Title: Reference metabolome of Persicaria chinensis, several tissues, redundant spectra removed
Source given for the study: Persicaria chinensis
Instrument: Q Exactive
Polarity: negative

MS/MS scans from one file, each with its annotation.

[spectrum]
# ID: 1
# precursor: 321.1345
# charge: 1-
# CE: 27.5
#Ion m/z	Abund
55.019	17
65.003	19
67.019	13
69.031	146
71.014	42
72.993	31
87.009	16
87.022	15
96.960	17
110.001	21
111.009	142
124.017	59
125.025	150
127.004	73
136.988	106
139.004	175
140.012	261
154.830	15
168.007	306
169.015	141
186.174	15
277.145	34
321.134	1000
Fragment formulas: 125.025 C6H5O3-, 111.009 C5H3O3-. The ion is C17H21O6-. Confidence 1.00.

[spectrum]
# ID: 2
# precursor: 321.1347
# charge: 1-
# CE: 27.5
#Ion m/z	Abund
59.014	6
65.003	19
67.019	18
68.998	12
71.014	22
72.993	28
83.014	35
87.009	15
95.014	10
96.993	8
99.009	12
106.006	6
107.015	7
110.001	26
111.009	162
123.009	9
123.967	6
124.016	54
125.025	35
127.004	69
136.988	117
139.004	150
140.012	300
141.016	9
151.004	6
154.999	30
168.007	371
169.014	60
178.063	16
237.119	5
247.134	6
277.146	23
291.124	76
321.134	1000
Assigned ions: 291.124 C16H19O5-, 169.014 C7H5O5-, 127.004 C5H3O4-, 125.025 C6H5O3-, 111.009 C5H3O3-, 83.014 C4H3O2-. The ion is C17H21O6-. Confidence 1.00.

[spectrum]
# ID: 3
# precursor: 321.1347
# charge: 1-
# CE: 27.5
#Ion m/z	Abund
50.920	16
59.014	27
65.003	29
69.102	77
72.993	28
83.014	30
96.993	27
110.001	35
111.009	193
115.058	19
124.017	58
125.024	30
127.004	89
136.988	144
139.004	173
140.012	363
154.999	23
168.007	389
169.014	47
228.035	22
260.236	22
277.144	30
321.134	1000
The ion is C17H21O6-. Confidence 1.00.

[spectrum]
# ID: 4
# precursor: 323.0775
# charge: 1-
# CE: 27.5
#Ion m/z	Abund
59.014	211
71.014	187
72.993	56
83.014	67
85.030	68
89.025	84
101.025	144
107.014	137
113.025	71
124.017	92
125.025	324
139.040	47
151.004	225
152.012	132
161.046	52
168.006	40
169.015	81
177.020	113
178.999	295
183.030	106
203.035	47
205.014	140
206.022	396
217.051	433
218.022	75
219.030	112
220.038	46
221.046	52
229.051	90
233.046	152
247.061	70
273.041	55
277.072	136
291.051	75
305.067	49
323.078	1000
Peaks explained: 233.046 C12H9O5-, 217.051 C12H9O4-, 125.025 C6H5O3-, 101.025 C4H5O3-, 71.014 C3H3O2-, 59.014 C2H3O2-. The ion is C15H15O8-. Confidence 1.00.

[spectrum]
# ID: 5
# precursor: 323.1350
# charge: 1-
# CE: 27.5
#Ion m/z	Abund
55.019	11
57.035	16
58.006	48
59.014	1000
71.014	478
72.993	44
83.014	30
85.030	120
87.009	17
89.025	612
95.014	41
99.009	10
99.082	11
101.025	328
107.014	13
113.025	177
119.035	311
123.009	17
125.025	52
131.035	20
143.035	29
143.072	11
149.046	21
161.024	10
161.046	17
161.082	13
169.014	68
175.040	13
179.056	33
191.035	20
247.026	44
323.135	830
Fragment formulas: 89.025 C3H5O3-, 59.014 C2H3O2-. The ion is C13H23O9-. Confidence 1.00.

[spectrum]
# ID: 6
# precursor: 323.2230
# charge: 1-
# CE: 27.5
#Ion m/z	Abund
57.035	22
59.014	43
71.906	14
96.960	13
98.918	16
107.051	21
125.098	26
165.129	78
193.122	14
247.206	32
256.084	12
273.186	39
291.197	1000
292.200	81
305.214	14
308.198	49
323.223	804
Fragments: 291.197 C18H27O3-, 165.129 C11H17O-. Likely formula C19H32O4 ([M-H]-, ion C19H31O4-). Confidence 0.98.

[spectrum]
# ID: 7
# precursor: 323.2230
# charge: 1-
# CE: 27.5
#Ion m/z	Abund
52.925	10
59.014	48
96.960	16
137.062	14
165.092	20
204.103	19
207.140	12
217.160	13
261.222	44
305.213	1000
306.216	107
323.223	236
Fragments: 305.213 C19H29O3-, 261.222 C18H29O-, 59.014 C2H3O2-. Likely formula C19H32O4 ([M-H]-, ion C19H31O4-). Confidence 0.98.

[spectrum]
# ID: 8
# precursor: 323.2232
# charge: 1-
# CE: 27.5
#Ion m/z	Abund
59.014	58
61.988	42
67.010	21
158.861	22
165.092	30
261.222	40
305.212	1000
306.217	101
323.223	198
Likely formula C19H32O4 ([M-H]-, ion C19H31O4-). Confidence 0.98.
